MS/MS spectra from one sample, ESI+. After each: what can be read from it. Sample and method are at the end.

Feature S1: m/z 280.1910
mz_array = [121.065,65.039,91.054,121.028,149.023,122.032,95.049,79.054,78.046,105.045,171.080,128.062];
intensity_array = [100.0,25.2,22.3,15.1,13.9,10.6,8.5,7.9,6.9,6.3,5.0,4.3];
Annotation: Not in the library, but it fragments like Venlafaxine N-Oxide (COc1ccc(C(C[N+](C)(C)[O-])C2(O)CCCCC2)cc1) offset by -14.0157 = -CH2. That gives C16H25NO3 ([M+H]+). The link is tentative.
Peak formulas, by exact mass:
  121.065 C8H9O+
  95.049 C6H7O+
  91.054 C7H7+
  79.054 C6H7+
  65.039 C5H5+

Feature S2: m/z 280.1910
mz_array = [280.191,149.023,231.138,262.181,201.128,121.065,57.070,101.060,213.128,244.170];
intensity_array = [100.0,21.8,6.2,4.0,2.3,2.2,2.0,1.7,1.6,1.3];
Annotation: Likely formula C16H25NO3 ([M+H]+, ion C16H26NO3+). Class: Phenol ethers.
Peak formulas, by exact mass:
  280.191 precursor
  262.181 C16H24NO2+ (H2O lost)
  244.170 C16H22NO+ (2 H2O lost)
  231.138 C15H19O2+ (CH7NO lost)
  213.128 C15H17O+ (CH9NO2 lost)
  201.128 C14H17O+ (C2H9NO2 lost)
  149.023 C8H5O3+
  121.065 C8H9O+
  101.060 C5H9O2+
  57.070 C4H9+

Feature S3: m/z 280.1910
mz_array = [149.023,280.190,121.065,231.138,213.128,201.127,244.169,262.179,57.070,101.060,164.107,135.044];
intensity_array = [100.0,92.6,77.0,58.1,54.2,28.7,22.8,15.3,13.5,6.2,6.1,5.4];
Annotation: Ion formula C16H26NO3+; adduct and structure open. Class: Phenol ethers.
Peak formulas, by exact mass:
  280.190 precursor
  262.179 C16H24NO2+ (H2O lost)
  244.169 C16H22NO+ (2 H2O lost)
  231.138 C15H19O2+ (CH7NO lost)
  213.128 C15H17O+ (CH9NO2 lost)
  201.127 C14H17O+ (C2H9NO2 lost)
  164.107 C10H14NO+
  149.023 C8H5O3+
  135.044 C8H7O2+
  121.065 C8H9O+
  101.060 C5H9O2+
  57.070 C4H9+

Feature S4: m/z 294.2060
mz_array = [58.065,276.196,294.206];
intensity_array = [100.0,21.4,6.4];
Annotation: Likely formula C17H27NO3 ([M+H]+, ion C17H28NO3+).
Possible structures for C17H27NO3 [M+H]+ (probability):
  CC1=C2CCC(C)(O)C2C2OC(=O)C(CN(C)C)C2CC1 (43%)
  DMAPT, CC1=CCCC2(C)OC2C2OC(=O)C(CN(C)C)C2CC1 (6%)
  CC1=CCC(O)C2(C)CCC3C(CN(C)C)C(=O)OC3C12 (5%)
  CCNCC1C(=O)OC2C1CCC(C)=CCCC1(C)OC21 (3%)
  something else (43%)
Peak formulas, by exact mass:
  294.206 precursor
  276.196 C17H26NO2+ (H2O lost)
  58.065 C3H8N+

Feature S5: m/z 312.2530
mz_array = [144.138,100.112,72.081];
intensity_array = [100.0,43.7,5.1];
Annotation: Likely formula C18H33NO3 ([M+H]+, ion C18H34NO3+). Class: Organooxygen compounds.
Peak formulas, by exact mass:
  144.138 C8H18NO+
  100.112 C6H14N+
  72.081 C4H10N+

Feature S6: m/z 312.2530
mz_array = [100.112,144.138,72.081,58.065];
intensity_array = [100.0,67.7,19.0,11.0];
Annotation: Ion formula C18H34NO3+; adduct and structure open.
Possible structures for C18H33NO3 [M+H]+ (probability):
  CCCN(CC)CC1COC2(C=C(O)C(C(C)(C)C)CC2)O1 (8%)
  CCCN(CC)CC1COC2(C=CC(C(C)(C)CO)CC2)O1 (7%)
  CCCN(CC)CC1COC2(C=CC(O)(C(C)(C)C)CC2)O1 (3%)
  something else (82%)
Peak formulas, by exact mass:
  144.138 C8H18NO+
  100.112 C6H14N+
  72.081 C4H10N+
  58.065 C3H8N+

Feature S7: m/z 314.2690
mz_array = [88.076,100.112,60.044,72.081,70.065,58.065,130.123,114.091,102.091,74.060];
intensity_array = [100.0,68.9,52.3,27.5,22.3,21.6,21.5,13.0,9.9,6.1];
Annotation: Likely formula C18H35NO3 ([M+H]+, ion C18H36NO3+).
Peak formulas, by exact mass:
  130.123 C7H16NO+
  114.091 C6H12NO+
  102.091 C5H12NO+
  100.112 C6H14N+
  88.076 C4H10NO+
  74.060 C3H8NO+
  72.081 C4H10N+
  70.065 C4H8N+
  60.044 C2H6NO+
  58.065 C3H8N+

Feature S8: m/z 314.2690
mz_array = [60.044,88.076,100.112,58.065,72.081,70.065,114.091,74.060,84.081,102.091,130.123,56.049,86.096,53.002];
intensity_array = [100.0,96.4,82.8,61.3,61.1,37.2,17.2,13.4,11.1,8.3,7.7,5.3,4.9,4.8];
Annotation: Likely formula C18H35NO3 ([M+H]+, ion C18H36NO3+).
Peak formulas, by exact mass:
  130.123 C7H16NO+
  114.091 C6H12NO+
  102.091 C5H12NO+
  100.112 C6H14N+
  88.076 C4H10NO+
  86.096 C5H12N+
  84.081 C5H10N+
  74.060 C3H8NO+
  72.081 C4H10N+
  70.065 C4H8N+
  60.044 C2H6NO+
  58.065 C3H8N+
  56.049 C3H6N+
  53.002 C3HO+

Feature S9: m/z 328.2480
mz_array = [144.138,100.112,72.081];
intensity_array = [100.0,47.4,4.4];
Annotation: Tentative composition C18H34NO4+.
Peak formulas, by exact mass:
  144.138 C8H18NO+
  100.112 C6H14N+
  72.081 C4H10N+

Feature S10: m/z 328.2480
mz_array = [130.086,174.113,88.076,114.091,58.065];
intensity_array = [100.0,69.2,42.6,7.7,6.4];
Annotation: Ion formula C18H34NO4+; adduct and structure open. Class: Organooxygen compounds.
Peak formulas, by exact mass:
  174.113 C8H16NO3+
  130.086 C6H12NO2+
  114.091 C6H12NO+
  88.076 C4H10NO+
  58.065 C3H8N+
